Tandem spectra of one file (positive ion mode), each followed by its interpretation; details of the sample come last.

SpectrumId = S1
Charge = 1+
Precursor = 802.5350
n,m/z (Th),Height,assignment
1,146.981,1.000,C2H5NaO4P+
2,184.074,0.694,
3,313.275,0.188,C19H37O3+
4,597.483,0.105,
5,599.497,0.090,
6,619.469,0.653,
7,620.472,0.370,
8,621.483,0.340,
9,622.483,0.104,
10,743.456,0.601,
11,744.466,0.243,C41H70NaO8P+•
12,745.481,0.155,
13,746.480,0.122,
14,802.533,0.364,C44H78NNaO8P+ precursor
//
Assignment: [M+Na]+ of PC 36:5, C44H78NO8P. Estimated probability 0.92. tR 7.0 min.

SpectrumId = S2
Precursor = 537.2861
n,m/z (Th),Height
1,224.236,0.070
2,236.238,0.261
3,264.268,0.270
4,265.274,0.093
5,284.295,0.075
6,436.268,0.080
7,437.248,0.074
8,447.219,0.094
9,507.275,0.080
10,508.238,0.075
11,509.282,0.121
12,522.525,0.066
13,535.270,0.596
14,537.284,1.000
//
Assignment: No annotation. tR 6.3 min.

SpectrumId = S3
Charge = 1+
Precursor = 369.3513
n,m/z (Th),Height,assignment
1,95.086,0.302,C7H11+
2,105.069,0.310,C8H9+
3,107.085,0.250,C8H11+
4,109.100,0.319,C8H13+
5,119.086,0.326,C9H11+
6,121.102,0.247,
7,123.117,0.207,C9H15+
8,133.101,0.483,C10H13+
9,135.117,0.442,C10H15+
10,147.117,1.000,C11H15+
11,161.132,0.699,C12H17+
12,175.149,0.398,C13H19+ loss of C14H26
13,187.148,0.208,C14H19+ loss of C13H26
14,215.179,0.209,C16H23+ loss of C11H22
//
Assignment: The ion is C27H45+. Estimated probability 1.00. tR 6.8 min.

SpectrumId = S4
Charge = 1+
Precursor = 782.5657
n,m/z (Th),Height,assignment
1,86.097,0.037,
2,146.982,0.590,C2H5NaO4P+
3,164.992,0.059,C2H7NaO5P+
4,184.073,1.000,
5,185.076,0.054,
6,577.519,0.120,C37H69O4+
7,578.521,0.067,
8,596.473,0.041,
9,599.499,0.185,
10,600.503,0.095,
11,723.491,0.156,C39H73NaO8P+ loss of C3H9N
12,724.498,0.052,
13,780.545,0.036,
14,782.566,0.209,C42H82NNaO8P+ precursor
//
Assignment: The ion is C42H82NNaO8P+. Likely class: Glycerophospholipids. Estimated probability 0.97. tR 5.8 min.

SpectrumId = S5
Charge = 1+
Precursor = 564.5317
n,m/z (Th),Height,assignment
1,81.068,0.037,
2,94.068,0.030,
3,97.091,0.028,
4,173.095,0.028,
5,252.267,0.123,C17H34N+
6,253.274,0.062,
7,264.267,1.000,C18H34N+
8,265.271,0.261,
9,280.317,0.030,
10,282.231,0.026,
11,282.277,0.246,
12,283.283,0.041,
13,292.302,0.037,
14,300.272,0.028,
//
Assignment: [M+H]+ of Cer 18:1;O2/18:1, C36H69NO3 (rule-based lipid annotation). tR 7.7 min.

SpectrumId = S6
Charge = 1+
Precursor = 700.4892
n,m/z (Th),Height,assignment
1,146.981,0.344,C2H5NaO4P+
2,164.969,0.089,
3,184.073,1.000,
4,185.080,0.114,
5,300.293,0.093,
6,495.401,0.084,
7,495.438,0.135,
8,496.442,0.084,
9,517.422,0.188,
10,518.428,0.128,
11,641.413,0.157,C33H63NaO8P+ loss of C3H9N
12,642.418,0.064,
13,698.524,0.065,
14,700.490,0.272,C36H72NNaO8P+ precursor
//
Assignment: The ion is C36H72NNaO8P+. Likely class: Glycerophospholipids. Estimated probability 1.00. tR 6.3 min.

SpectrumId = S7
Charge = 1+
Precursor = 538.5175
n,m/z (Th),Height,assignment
1,236.238,0.068,
2,252.268,0.192,C17H34N+
3,253.266,0.039,
4,254.247,0.028,
5,256.263,0.056,C16H34NO+
6,264.268,1.000,C18H34N+
7,265.271,0.175,
8,266.277,0.024,
9,281.299,0.049,
10,282.280,0.300,C18H36NO+
11,283.282,0.070,
12,284.289,0.027,
13,520.507,0.029,
14,536.605,0.031,
//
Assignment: [M+H]+ of Cer 18:1;O2/16:0, C34H67NO3 (rule-based lipid annotation). tR 7.6 min.

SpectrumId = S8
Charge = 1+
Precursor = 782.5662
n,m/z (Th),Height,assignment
1,86.096,0.020,
2,146.982,0.339,C2H5NaO4P+
3,164.993,0.035,
4,184.074,1.000,
5,185.076,0.052,
6,467.253,0.017,
7,577.519,0.079,C37H69O4+
8,578.521,0.044,
9,596.471,0.020,
10,599.500,0.137,
11,600.501,0.051,
12,723.492,0.139,C39H73NaO8P+ loss of C3H9N
13,724.495,0.045,
14,782.566,0.167,C42H82NNaO8P+ precursor
//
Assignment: The ion is C42H82NNaO8P+. Likely class: Glycerophospholipids. Estimated probability 0.97. tR 6.4 min.

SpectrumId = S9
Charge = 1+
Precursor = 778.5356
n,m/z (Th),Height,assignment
1,146.982,0.549,
2,184.073,1.000,C5H15NO4P+
3,185.076,0.037,
4,186.076,0.045,
5,573.488,0.077,C37H65O4+
6,574.485,0.043,
7,577.523,0.092,
8,595.466,0.250,C32H68O7P+ loss of C12H9NO
9,596.471,0.070,
10,599.501,0.127,C39H67O4+ loss of C5H10NO4P
11,719.462,0.125,C41H68O8P+ loss of C3H9N
12,720.467,0.060,
13,723.491,0.109,C41H72O8P+ loss of C3H5N
14,778.533,0.125,C44H77NO8P+ precursor
//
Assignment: [M+H]+ of PC 36:6, C44H76NO8P. Estimated probability 0.96. tR 5.9 min.

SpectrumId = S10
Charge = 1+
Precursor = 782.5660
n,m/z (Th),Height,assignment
1,124.999,0.026,
2,146.982,0.357,C2H5NaO4P+
3,164.994,0.030,
4,184.073,1.000,
5,185.076,0.061,
6,577.516,0.081,
7,578.522,0.036,
8,596.470,0.027,
9,599.502,0.166,
10,600.501,0.067,
11,723.490,0.124,C39H73NaO8P+ loss of C3H9N
12,724.498,0.055,
13,779.537,0.027,
14,782.561,0.129,C42H82NNaO8P+ precursor
//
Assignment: The ion is C42H82NNaO8P+. Likely class: Glycerophospholipids. Estimated probability 0.97. tR 5.9 min.

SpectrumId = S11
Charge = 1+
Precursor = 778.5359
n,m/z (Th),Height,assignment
1,125.001,0.054,
2,146.982,0.342,
3,164.993,0.056,
4,184.073,1.000,C5H15NO4P+
5,573.492,0.063,
6,577.515,0.085,
7,595.469,0.141,
8,596.472,0.065,
9,599.504,0.052,
10,719.460,0.112,C41H68O8P+ loss of C3H9N
11,720.463,0.038,
12,721.477,0.043,C41H70O8P+ loss of C3H7N
13,723.499,0.089,
14,778.532,0.119,C44H77NO8P+ precursor
//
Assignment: [M+H]+ of PC 36:6, C44H76NO8P. Estimated probability 0.96. tR 6.0 min.

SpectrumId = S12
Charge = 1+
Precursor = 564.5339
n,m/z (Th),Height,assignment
1,93.074,0.108,
2,107.086,0.073,C8H11+
3,165.100,0.062,
4,236.243,0.064,
5,252.265,0.206,
6,264.268,1.000,C18H34N+
7,265.273,0.368,
8,282.278,0.295,C18H36NO+
9,284.298,0.064,
10,292.297,0.162,
11,305.256,0.078,
12,310.287,0.158,
13,310.315,0.137,
14,549.555,0.069,
//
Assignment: ceramide; Cer 18:1;O2/18:1; C36H69NO3; [M+H]+. tR 7.9 min.

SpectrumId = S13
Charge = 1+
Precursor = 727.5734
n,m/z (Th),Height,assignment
1,86.099,0.054,
2,125.002,0.060,
3,146.981,0.181,C2H5NaO4P+
4,164.994,0.055,
5,184.073,1.000,
6,185.076,0.057,
7,186.077,0.048,
8,544.501,0.135,
9,545.378,0.087,
10,545.509,0.065,
11,546.394,0.053,
12,668.499,0.201,C36H72NNaO6P+ loss of C3H9N
13,669.501,0.101,
14,727.567,0.124,C39H81N2NaO6P+ precursor
//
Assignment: The ion is C39H81N2NaO6P+. Estimated probability 0.92. tR 5.7 min.

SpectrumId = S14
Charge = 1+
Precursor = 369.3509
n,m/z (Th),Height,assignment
1,95.085,0.676,C7H11+
2,101.058,0.575,
3,105.069,0.720,C8H9+
4,109.102,0.722,
5,111.044,0.506,
6,119.086,0.427,C9H11+
7,129.054,0.319,
8,133.101,0.459,C10H13+
9,135.116,0.442,C10H15+
10,147.117,1.000,C11H15+
11,149.132,0.410,C11H17+
12,161.133,0.671,C12H17+
13,163.147,0.310,
14,369.349,0.332,C27H45+ precursor
//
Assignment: The ion is C27H45+. Likely class: Steroids and steroid derivatives. Estimated probability 1.00. tR 6.9 min.

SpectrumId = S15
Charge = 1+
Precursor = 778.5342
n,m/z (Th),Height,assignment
1,86.095,0.047,
2,125.000,0.050,C2H6O4P+
3,146.982,0.357,
4,164.993,0.077,
5,184.073,1.000,C5H15NO4P+
6,573.490,0.082,
7,577.517,0.094,C37H69O4+
8,595.471,0.126,C39H63O4+ loss of C5H14NO4P
9,596.469,0.106,
10,599.501,0.081,C39H67O4+ loss of C5H10NO4P
11,719.464,0.124,C41H68O8P+ loss of C3H9N
12,720.455,0.074,C40H67NO8P+ loss of C4H10
13,723.494,0.098,C41H72O8P+ loss of C3H5N
14,778.534,0.129,C44H77NO8P+ precursor
//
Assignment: [M+H]+ of PC 36:6, C44H76NO8P. Estimated probability 0.96. tR 6.0 min.

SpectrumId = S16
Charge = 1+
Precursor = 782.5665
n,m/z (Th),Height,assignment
1,146.982,1.000,C2H5NaO4P+
2,164.993,0.087,C2H7NaO5P+
3,184.073,0.613,
4,577.518,0.240,
5,578.522,0.108,
6,596.472,0.051,
7,597.479,0.044,
8,599.500,0.370,
9,600.502,0.181,
10,723.491,0.334,C39H73NaO8P+ loss of C3H9N
11,724.494,0.145,
12,725.498,0.044,
13,780.544,0.041,
14,782.565,0.515,C42H82NNaO8P+ precursor
//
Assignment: Likely formula C42H82NO8P ([M+Na]+, ion C42H82NNaO8P+). Estimated probability 0.96. tR 6.1 min.

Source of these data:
Species: Mus musculus
Acquired on: impact
Material: feces
Genotype: ApoE knockout
Data set: ApoE-Knockout Mice Hypoxia Antibiotics
